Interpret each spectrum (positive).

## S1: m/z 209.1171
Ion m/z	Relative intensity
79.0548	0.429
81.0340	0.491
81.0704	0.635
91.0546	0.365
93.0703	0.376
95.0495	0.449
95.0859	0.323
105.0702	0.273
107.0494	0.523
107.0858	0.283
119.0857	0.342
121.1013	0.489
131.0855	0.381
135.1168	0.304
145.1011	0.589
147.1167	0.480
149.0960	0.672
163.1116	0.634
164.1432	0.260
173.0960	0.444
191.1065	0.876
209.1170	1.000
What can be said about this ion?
Composition C12H17O3+; not identified further. (p = 0.99). RT 4.8 min.
Peak formulas, by exact mass: 209.1170 C12H17O3+ precursor | 191.1065 C12H15O2+ (loss of H2O) | 173.0960 C12H13O+ (loss of 2 H2O) | 163.1116 C11H15O+ (loss of CH2O2) | 149.0960 C10H13O+ (loss of C2H4O2) | 147.1167 C11H15+ (loss of CH2O3) | 145.1011 C11H13+ (loss of CH2O2 + H2O) | 131.0855 C10H11+ (loss of C2H6O3) | 119.0857 C9H11+ (loss of C3H6O3) | 107.0858 C8H11+ (loss of C4H6O3) | 107.0494 C7H7O+ (loss of C5H10O2) | 105.0702 C8H9+ (loss of C4H8O3) | 95.0859 C7H11+ (loss of C5H6O3) | 95.0495 C6H7O+ (loss of C6H10O2) | 93.0703 C7H9+ (loss of C5H8O3) | 91.0546 C7H7+ (loss of C5H10O3) | 81.0704 C6H9+ (loss of C6H8O3) | 81.0340 C5H5O+ (loss of C7H12O2) | 79.0548 C6H7+ (loss of C6H10O3)

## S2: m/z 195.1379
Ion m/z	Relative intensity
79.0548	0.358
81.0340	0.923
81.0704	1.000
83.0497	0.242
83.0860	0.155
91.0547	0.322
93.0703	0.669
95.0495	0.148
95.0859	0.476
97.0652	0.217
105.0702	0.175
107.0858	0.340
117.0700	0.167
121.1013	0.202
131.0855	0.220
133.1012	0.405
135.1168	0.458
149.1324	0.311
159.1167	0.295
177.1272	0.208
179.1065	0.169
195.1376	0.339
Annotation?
Composition C12H19O2+; not identified further. (p = 1.00). RT 4.8 min.
Peak formulas, by exact mass: 195.1376 C12H19O2+ precursor | 179.1065 C11H15O2+ (loss of CH4) | 177.1272 C12H17O+ (loss of H2O) | 159.1167 C12H15+ (loss of 2 H2O) | 149.1324 C11H17+ (loss of CH2O2) | 131.0855 C10H11+ (loss of C2H8O2) | 117.0700 C9H9+ (loss of C3H10O2) | 107.0858 C8H11+ (loss of C4H8O2) | 105.0702 C8H9+ (loss of C4H10O2) | 97.0652 C6H9O+ (loss of C6H10O) | 95.0859 C7H11+ (loss of C5H8O2) | 95.0495 C6H7O+ (loss of C6H12O) | 93.0703 C7H9+ (loss of C5H10O2) | 91.0547 C7H7+ (loss of C5H12O2) | 83.0860 C6H11+ (loss of C6H8O2) | 83.0497 C5H7O+ (loss of C7H12O) | 81.0704 C6H9+ (loss of C6H10O2) | 81.0340 C5H5O+ (loss of C7H14O) | 79.0548 C6H7+ (loss of C6H12O2)

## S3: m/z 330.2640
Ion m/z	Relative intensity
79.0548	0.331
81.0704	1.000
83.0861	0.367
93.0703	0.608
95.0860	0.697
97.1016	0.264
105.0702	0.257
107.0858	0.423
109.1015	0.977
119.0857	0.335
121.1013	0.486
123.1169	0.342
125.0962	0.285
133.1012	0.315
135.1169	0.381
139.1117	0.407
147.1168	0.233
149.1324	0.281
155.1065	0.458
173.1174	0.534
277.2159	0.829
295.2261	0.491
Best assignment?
C18H36NO4+; most likely C18H32O4 as [M+NH4]+. No structure assigned. (p = 0.96). RT 4.8 min.
Peak formulas, by exact mass: 277.2159 C18H29O2+ (loss of 2 H2O + NH3) | 173.1174 C9H17O3+ (loss of C9H19NO) | 155.1065 C9H15O2+ (loss of C9H21NO2) | 149.1324 C11H17+ (loss of C7H19NO4) | 147.1168 C11H15+ (loss of C7H21NO4) | 139.1117 C9H15O+ (loss of C9H21NO3) | 123.1169 C9H15+ | 119.0857 C9H11+ | 109.1015 C8H13+ | 107.0858 C8H11+ | 105.0702 C8H9+ | 97.1016 C7H13+ | 95.0860 C7H11+ | 93.0703 C7H9+ | 83.0861 C6H11+ | 81.0704 C6H9+ | 79.0548 C6H7+

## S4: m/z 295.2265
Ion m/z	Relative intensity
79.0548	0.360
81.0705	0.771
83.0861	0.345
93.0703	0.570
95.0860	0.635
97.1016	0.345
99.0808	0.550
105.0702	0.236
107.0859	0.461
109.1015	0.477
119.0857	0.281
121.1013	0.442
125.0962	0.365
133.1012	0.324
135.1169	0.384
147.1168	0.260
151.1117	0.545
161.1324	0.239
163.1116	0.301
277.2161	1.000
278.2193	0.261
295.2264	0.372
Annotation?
Composition C18H31O3+; not identified further. (p = 1.00). RT 4.8 min.
Peak formulas, by exact mass: 295.2264 C18H31O3+ precursor | 277.2161 C18H29O2+ (loss of H2O) | 163.1116 C11H15O+ (loss of C7H16O2) | 161.1324 C12H17+ (loss of C6H14O3) | 151.1117 C10H15O+ (loss of C8H16O2) | 147.1168 C11H15+ (loss of C7H16O3) | 119.0857 C9H11+ (loss of C9H20O3) | 109.1015 C8H13+ (loss of C10H18O3) | 107.0859 C8H11+ (loss of C10H20O3) | 105.0702 C8H9+ (loss of C10H22O3) | 99.0808 C6H11O+ (loss of C12H20O2) | 97.1016 C7H13+ (loss of C11H18O3) | 95.0860 C7H11+ | 93.0703 C7H9+ | 83.0861 C6H11+ | 81.0705 C6H9+ | 79.0548 C6H7+

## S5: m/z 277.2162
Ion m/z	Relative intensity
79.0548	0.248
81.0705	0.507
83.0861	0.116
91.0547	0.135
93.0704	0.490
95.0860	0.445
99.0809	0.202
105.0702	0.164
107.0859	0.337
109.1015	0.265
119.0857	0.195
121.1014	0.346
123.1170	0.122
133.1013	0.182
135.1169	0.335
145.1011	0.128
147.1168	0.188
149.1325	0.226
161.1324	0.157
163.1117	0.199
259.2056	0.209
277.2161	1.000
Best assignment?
Composition C18H29O2+; not identified further. (p = 1.00). RT 4.8 min.
Peak formulas, by exact mass: 277.2161 C18H29O2+ precursor | 259.2056 C18H27O+ (loss of H2O) | 163.1117 C11H15O+ (loss of C7H14O) | 161.1324 C12H17+ (loss of C6H12O2) | 149.1325 C11H17+ (loss of C7H12O2) | 147.1168 C11H15+ (loss of C7H14O2) | 145.1011 C11H13+ (loss of C7H16O2) | 123.1170 C9H15+ (loss of C9H14O2) | 119.0857 C9H11+ (loss of C9H18O2) | 109.1015 C8H13+ (loss of C10H16O2) | 107.0859 C8H11+ (loss of C10H18O2) | 105.0702 C8H9+ (loss of C10H20O2) | 99.0809 C6H11O+ (loss of C12H18O) | 95.0860 C7H11+ (loss of C11H18O2) | 93.0704 C7H9+ (loss of C11H20O2) | 91.0547 C7H7+ (loss of C11H22O2) | 83.0861 C6H11+ (loss of C12H18O2) | 81.0705 C6H9+ (loss of C12H20O2) | 79.0548 C6H7+ (loss of C12H22O2)

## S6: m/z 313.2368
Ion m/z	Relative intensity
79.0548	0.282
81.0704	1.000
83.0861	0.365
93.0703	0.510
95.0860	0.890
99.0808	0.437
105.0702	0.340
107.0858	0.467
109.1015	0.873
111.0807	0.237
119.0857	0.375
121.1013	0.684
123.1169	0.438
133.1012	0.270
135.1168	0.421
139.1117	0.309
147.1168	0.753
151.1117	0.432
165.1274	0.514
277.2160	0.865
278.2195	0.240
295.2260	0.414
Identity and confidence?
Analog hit: FA 18:2;O3 | [M+H-H2O]+ | delta +2.0157 | +H2. Ion formula C18H33O4+. Likely change: two more hydrogens (a reduced form). The link is tentative. RT 4.8 min.
Peak formulas, by exact mass: 277.2160 C18H29O2+ (loss of 2 H2O) | 165.1274 C11H17O+ (loss of C7H16O3) | 151.1117 C10H15O+ (loss of C8H18O3) | 147.1168 C11H15+ (loss of C7H18O4) | 139.1117 C9H15O+ (loss of C9H18O3) | 123.1169 C9H15+ (loss of C9H18O4) | 119.0857 C9H11+ (loss of C9H22O4) | 111.0807 C7H11O+ | 109.1015 C8H13+ | 107.0858 C8H11+ | 105.0702 C8H9+ | 99.0808 C6H11O+ | 95.0860 C7H11+ | 93.0703 C7H9+ | 83.0861 C6H11+ | 81.0704 C6H9+ | 79.0548 C6H7+

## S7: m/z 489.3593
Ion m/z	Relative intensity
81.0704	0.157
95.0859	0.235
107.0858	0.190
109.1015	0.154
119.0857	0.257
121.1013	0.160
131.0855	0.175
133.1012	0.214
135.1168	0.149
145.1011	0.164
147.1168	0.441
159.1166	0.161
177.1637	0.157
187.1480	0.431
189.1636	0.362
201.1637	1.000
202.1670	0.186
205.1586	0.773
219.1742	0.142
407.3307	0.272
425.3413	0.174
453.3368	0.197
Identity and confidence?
euscaphic acid, CC1CCC2(C(=O)O)CCC3(C)C(=CCC4C5(C)CC(O)C(O)C(C)(C)C5CCC43C)C2C1(C)O or a close isomer (C30H48O5, [M+H]+). (p = 0.93). RT 4.8 min.
Peak formulas, by exact mass: 453.3368 C30H45O3+ (loss of 2 H2O) | 425.3413 C29H45O2+ (loss of CH2O2 + H2O) | 407.3307 C29H43O+ (loss of CH6O4) | 219.1742 C15H23O+ | 205.1586 C14H21O+ | 201.1637 C15H21+ | 189.1636 C14H21+ | 187.1480 C14H19+ | 177.1637 C13H21+ | 159.1166 C12H15+ | 147.1168 C11H15+ | 145.1011 C11H13+ | 131.0855 C10H11+ | 119.0857 C9H11+ | 109.1015 C8H13+ | 107.0858 C8H11+ | 95.0859 C7H11+ | 81.0704 C6H9+
Ranked candidates for C30H48O5 [M+H]+: euscaphic acid, CC1CCC2(C(=O)O)CCC3(C)C(=CCC4C5(C)CC(O)C(O)C(C)(C)C5CCC43C)C2C1(C)O 0.49 | arjunic acid, CC1(C)CCC2(C(=O)O)CCC3(C)C(=CCC4C5(C)CC(O)C(O)C(C)(C)C5CCC43C)C2C1O 0.07 | CC(C(=O)O)C1(O)CCC2C3=CCC4C5(C)CC(O)C(O)C(C)(C)C5CCC4(C)C3(C)CCC21C 0.04 | CC1(C)CCC2(C(=O)O)CCC3(C)C(=CCC4C5(C)CC(O)C(O)C(C)(C)C5CCC43C)C2(O)C1 0.04 | other 0.36

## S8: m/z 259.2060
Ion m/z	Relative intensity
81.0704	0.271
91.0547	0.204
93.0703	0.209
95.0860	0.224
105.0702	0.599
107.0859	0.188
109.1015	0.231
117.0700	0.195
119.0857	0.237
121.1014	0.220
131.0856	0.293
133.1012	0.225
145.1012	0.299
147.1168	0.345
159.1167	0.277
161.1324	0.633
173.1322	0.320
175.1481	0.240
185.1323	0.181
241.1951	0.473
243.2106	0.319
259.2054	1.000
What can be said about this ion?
Composition C18H27O+; not identified further. Class: Fatty Acyls. (p = 1.00). RT 4.8 min.
Peak formulas, by exact mass: 259.2054 C18H27O+ precursor | 241.1951 C18H25+ (loss of H2O) | 185.1323 C14H17+ (loss of C4H10O) | 175.1481 C13H19+ (loss of C5H8O) | 173.1322 C13H17+ (loss of C5H10O) | 161.1324 C12H17+ (loss of C6H10O) | 159.1167 C12H15+ (loss of C6H12O) | 147.1168 C11H15+ (loss of C7H12O) | 145.1012 C11H13+ (loss of C7H14O) | 131.0856 C10H11+ (loss of C8H16O) | 119.0857 C9H11+ (loss of C9H16O) | 117.0700 C9H9+ (loss of C9H18O) | 109.1015 C8H13+ (loss of C10H14O) | 107.0859 C8H11+ (loss of C10H16O) | 105.0702 C8H9+ (loss of C10H18O) | 95.0860 C7H11+ (loss of C11H16O) | 93.0703 C7H9+ (loss of C11H18O) | 91.0547 C7H7+ (loss of C11H20O) | 81.0704 C6H9+ (loss of C12H18O)

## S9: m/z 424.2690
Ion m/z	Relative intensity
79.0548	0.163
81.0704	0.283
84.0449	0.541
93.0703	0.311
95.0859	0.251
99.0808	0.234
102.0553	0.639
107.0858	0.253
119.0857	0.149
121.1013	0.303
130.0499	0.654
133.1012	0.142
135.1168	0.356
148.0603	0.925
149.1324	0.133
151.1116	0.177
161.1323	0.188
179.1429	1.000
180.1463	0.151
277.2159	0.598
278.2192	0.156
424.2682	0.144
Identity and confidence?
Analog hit: FA 16:3 amide of glutamic acid | [M+H]+ | delta +44.0262 | +C2H4O. That gives C23H37NO6 ([M+H]+). The scaffold is a hypothesis. RT 4.8 min.
Peak formulas, by exact mass: 424.2682 C23H38NO6+ precursor | 277.2159 C18H29O2+ (loss of C5H9NO4) | 179.1429 C12H19O+ | 151.1116 C10H15O+ | 149.1324 C11H17+ | 148.0603 C5H10NO4+ | 130.0499 C5H8NO3+ | 119.0857 C9H11+ | 107.0858 C8H11+ | 102.0553 C4H8NO2+ | 99.0808 C6H11O+ | 95.0859 C7H11+ | 93.0703 C7H9+ | 84.0449 C4H6NO+ | 81.0704 C6H9+ | 79.0548 C6H7+

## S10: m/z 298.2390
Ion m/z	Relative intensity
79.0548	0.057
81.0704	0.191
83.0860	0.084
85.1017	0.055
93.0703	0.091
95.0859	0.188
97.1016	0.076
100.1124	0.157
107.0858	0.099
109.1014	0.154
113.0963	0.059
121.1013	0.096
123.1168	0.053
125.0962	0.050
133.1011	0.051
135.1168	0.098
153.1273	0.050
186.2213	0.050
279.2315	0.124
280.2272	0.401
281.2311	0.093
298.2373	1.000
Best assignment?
Composition C17H32NO3+; not identified further. (p = 0.99). RT 4.8 min.
Peak formulas, by exact mass: 298.2373 C17H32NO3+ precursor | 280.2272 C17H30NO2+ (loss of H2O) | 186.2213 C12H28N+ (loss of C5H4O3) | 153.1273 C10H17O+ (loss of C7H15NO2) | 123.1168 C9H15+ (loss of C8H17NO3) | 113.0963 C7H13O+ (loss of C10H19NO2) | 109.1014 C8H13+ (loss of C9H19NO3) | 107.0858 C8H11+ (loss of C9H21NO3) | 100.1124 C6H14N+ (loss of C11H18O3) | 97.1016 C7H13+ | 95.0859 C7H11+ | 93.0703 C7H9+ | 85.1017 C6H13+ | 83.0860 C6H11+ | 81.0704 C6H9+ | 79.0548 C6H7+

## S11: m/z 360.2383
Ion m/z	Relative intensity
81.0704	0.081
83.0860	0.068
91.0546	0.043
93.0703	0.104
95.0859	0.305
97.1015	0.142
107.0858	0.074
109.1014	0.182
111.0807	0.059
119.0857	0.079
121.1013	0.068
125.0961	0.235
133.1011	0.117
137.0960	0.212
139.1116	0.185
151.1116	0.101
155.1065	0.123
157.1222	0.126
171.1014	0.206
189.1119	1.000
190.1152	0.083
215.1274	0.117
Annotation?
C18H34NO6+; most likely C18H30O6 as [M+NH4]+. No structure assigned. (p = 0.96). RT 4.8 min.
Peak formulas, by exact mass: 215.1274 C11H19O4+ (loss of C7H15NO2) | 189.1119 C9H17O4+ (loss of C9H17NO2) | 171.1014 C9H15O3+ (loss of C9H19NO3) | 157.1222 C9H17O2+ | 155.1065 C9H15O2+ | 151.1116 C10H15O+ | 139.1116 C9H15O+ | 137.0960 C9H13O+ | 119.0857 C9H11+ | 111.0807 C7H11O+ | 109.1014 C8H13+ | 107.0858 C8H11+ | 97.1015 C7H13+ | 95.0859 C7H11+ | 93.0703 C7H9+ | 91.0546 C7H7+ | 83.0860 C6H11+ | 81.0704 C6H9+

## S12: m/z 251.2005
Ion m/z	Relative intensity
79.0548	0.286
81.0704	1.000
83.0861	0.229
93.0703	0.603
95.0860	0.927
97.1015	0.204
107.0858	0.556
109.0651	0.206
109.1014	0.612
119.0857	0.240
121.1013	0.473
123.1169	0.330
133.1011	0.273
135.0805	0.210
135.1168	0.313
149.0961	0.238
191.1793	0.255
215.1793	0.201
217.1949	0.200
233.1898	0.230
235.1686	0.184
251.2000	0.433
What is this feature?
Composition C16H27O2+; not identified further. (p = 1.00). RT 4.8 min.
Peak formulas, by exact mass: 251.2000 C16H27O2+ precursor | 233.1898 C16H25O+ (loss of H2O) | 215.1793 C16H23+ (loss of 2 H2O) | 191.1793 C14H23+ (loss of C2H4O2) | 149.0961 C10H13O+ (loss of C6H14O) | 135.0805 C9H11O+ (loss of C7H16O) | 123.1169 C9H15+ (loss of C7H12O2) | 119.0857 C9H11+ (loss of C7H16O2) | 109.1014 C8H13+ (loss of C8H14O2) | 109.0651 C7H9O+ (loss of C9H18O) | 107.0858 C8H11+ (loss of C8H16O2) | 97.1015 C7H13+ (loss of C9H14O2) | 95.0860 C7H11+ (loss of C9H16O2) | 93.0703 C7H9+ (loss of C9H18O2) | 83.0861 C6H11+ (loss of C10H16O2) | 81.0704 C6H9+ (loss of C10H18O2) | 79.0548 C6H7+ (loss of C10H20O2)

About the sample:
Study organism: Homo sapiens
Mass spectrometer: Q Exactive
Preparation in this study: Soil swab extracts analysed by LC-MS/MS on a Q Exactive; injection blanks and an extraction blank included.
Run details: setting: pine forest; time: 18 days since placement; treatment: corpse decomposition; material: soil beneath corpse left hip; health: post rupture
Dataset: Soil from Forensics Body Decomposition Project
Tags: Corpse, Swab, Decomposition
